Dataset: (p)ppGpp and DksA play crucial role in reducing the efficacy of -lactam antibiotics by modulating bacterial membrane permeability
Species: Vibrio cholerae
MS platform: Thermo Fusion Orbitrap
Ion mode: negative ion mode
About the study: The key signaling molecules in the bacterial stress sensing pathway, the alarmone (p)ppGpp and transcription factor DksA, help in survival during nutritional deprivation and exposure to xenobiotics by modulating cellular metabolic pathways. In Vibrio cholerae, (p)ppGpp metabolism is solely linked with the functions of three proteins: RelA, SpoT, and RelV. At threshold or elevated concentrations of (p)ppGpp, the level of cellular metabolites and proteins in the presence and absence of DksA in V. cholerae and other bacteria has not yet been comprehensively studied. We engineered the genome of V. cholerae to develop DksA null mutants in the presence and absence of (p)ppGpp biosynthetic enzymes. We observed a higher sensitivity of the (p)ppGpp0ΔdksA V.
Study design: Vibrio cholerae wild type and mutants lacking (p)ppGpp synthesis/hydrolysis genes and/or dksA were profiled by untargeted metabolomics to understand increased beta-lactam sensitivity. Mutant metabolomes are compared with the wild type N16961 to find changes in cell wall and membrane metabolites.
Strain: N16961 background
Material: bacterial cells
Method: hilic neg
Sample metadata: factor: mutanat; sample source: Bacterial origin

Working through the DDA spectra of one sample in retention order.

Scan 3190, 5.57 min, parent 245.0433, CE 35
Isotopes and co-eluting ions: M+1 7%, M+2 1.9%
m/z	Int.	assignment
51.0019	3
59.0135	23	C2H3O2-
78.9587	100	O3P-
78.9845	3
92.8713	3
94.9246	4
96.9690	7	H2O4P-
108.9015	7
118.0460	3
133.8920	3
152.9954	57	C3H6O5P- loss of C3H8O3
171.0059	23	C3H8O6P- loss of C3H6O2
196.8059	3
245.0427	45	C6H14O8P- precursor
Annotation: Composition C6H14O8P-; not identified further.

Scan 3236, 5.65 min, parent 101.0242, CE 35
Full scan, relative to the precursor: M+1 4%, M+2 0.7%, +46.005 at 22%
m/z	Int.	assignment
57.0342	76	C3H5O- loss of CO2
58.0841	10
59.0135	100	C2H3O2- loss of C2H2O
60.0168	10
90.0307	11
97.9096	11
Annotation: Composition C4H5O3-; not identified further.

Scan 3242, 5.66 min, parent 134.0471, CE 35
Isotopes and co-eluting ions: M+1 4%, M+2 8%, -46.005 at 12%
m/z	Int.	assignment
52.0302	25
92.0249	26	C4H2N3- loss of CH2N2
107.0359	55	C4H3N4- loss of HCN
134.0466	100	C5H4N5- precursor
Annotation: Composition C5H4N5-; not identified further.

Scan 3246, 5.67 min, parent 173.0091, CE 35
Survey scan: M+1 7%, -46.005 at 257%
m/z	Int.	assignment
57.9706	6
58.8915	6
85.0291	100	C4H5O2- loss of C2O4
92.9967	7
111.0081	8	C5H3O3- loss of CH2O3
129.0191	12	C5H5O4- loss of CO2
146.9158	9
Annotation: Composition C6H5O6-; not identified further. Class: Carboxylic acids and derivatives.

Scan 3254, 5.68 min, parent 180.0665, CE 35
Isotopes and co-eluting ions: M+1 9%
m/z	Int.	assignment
59.0135	100	C2H3O2-
68.9850	10
84.9044	13
85.9135	11
93.0342	10	C6H5O- loss of C3H5NO2
119.0496	20	C8H7O- loss of CH3NO2
125.9930	10
163.0397	16	C9H7O3- loss of NH3
180.0661	15	C9H10NO3- precursor
Annotation: Ion C9H10NO3-, likely [M-H]- of C9H11NO3; structure open.
Ranked candidates for C9H11NO3 [M-H]-: 0.21 Tyrosine, NC(Cc1ccc(O)cc1)C(=O)O | 0.13 3-Amino-3-(4-hydroxyphenyl)propionic acid, NC(CC(=O)O)c1ccc(O)cc1 | 0.66 none of these

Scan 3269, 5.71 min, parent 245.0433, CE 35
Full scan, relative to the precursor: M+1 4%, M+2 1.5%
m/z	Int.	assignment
59.0135	30	C2H3O2-
78.9587	100	O3P-
96.9689	8	H2O4P-
97.0003	5
108.9015	8
152.9953	59	C3H6O5P- loss of C3H8O3
171.0060	14	C3H8O6P- loss of C3H6O2
245.0431	31	C6H14O8P- precursor
Annotation: Composition C6H14O8P-; not identified further.

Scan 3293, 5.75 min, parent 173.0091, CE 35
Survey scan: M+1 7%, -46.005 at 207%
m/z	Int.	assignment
71.9078	7
85.0292	100	C4H5O2- loss of C2O4
90.0796	8
115.0310	7
129.0190	12	C5H5O4- loss of CO2
135.0655	7
158.9758	7
Annotation: Composition C6H5O6-; not identified further.

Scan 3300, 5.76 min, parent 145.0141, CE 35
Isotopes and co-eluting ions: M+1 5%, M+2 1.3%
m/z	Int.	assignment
57.0341	11	C3H5O- loss of C2O4
59.0135	69	C2H3O2- loss of C3H2O3
60.8983	7
73.0290	14	C3H5O2- loss of C2O3
87.8885	10
101.0240	100	C4H5O3- loss of CO2
109.8538	8
138.8204	7
Annotation: Ion C5H5O5-, likely [M-H]- of C5H6O5; structure open.
Ranked candidates for C5H6O5 [M-H]-: 0.49 Alpha-ketoglutaric acid, O=C(O)CCC(=O)C(=O)O | 0.20 Acetonedicarboxylic acid, O=C(O)CC(=O)CC(=O)O | 0.31 none of these

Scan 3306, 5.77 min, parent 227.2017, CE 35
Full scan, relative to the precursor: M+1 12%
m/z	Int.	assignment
59.0135	37	C2H3O2-
61.0615	7
71.0423	7
105.0917	7	C5H13O2-
194.0099	7
196.8586	6
227.2012	100	C14H27O2- precursor
Annotation: Composition C14H27O2-; not identified further.
Ranked candidates for C14H28O2 [M-H]-: 0.13 Dodecyl acetate, CCCCCCCCCCCCOC(C)=O | 0.87 none of these

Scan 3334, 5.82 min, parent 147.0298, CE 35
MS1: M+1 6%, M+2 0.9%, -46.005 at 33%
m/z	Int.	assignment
57.0343	25	C3H5O- loss of C2H2O4
61.8965	5
61.9880	11
85.0291	59	C4H5O2- loss of CH2O3
101.0239	46	C4H5O3- loss of CH2O2
103.0398	45	C4H7O3- loss of CO2
129.0189	100	C5H5O4- loss of H2O
147.0295	9	C5H7O5- precursor
Annotation: Neutral formula C5H8O5 ([M-H]-); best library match 2-Hydroxyglutaric acid, SMILES O=C(O)CCC(O)C(=O)O. Alternative with the same formula: 3-Hydroxyglutaric acid (O=C(O)CC(O)CC(=O)O). (Organic acids and derivatives / Hydroxy acids and derivatives)

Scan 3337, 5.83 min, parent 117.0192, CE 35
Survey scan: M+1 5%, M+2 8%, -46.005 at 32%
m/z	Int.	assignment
55.0119	3
59.0134	13	C2H3O2- loss of C2H2O2
65.9262	4
73.0292	100	C3H5O2- loss of CO2
95.0243	4
99.0083	8	C4H3O3- loss of H2O
117.0189	8	C4H5O4- precursor
Annotation: Composition C4H5O4-; not identified further.

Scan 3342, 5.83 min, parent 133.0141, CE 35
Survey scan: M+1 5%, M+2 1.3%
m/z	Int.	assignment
59.0135	26	C2H3O2- acetate or sugar cross-ring ion
71.0135	100	C3H3O2- loss of CH2O3
72.9928	24	C2HO3- loss of C2H4O2
89.0240	6	C3H5O3- loss of CO2
115.0033	94	C4H3O4- loss of H2O
133.0141	19	C4H5O5- precursor
Annotation: Neutral formula C4H6O5 ([M-H]-); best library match Malic acid, SMILES OC(=O)CC(O)C(=O)O. No standard was run, so an isomer is possible. Belongs to Organic acids and derivatives > Hydroxy acids and derivatives.
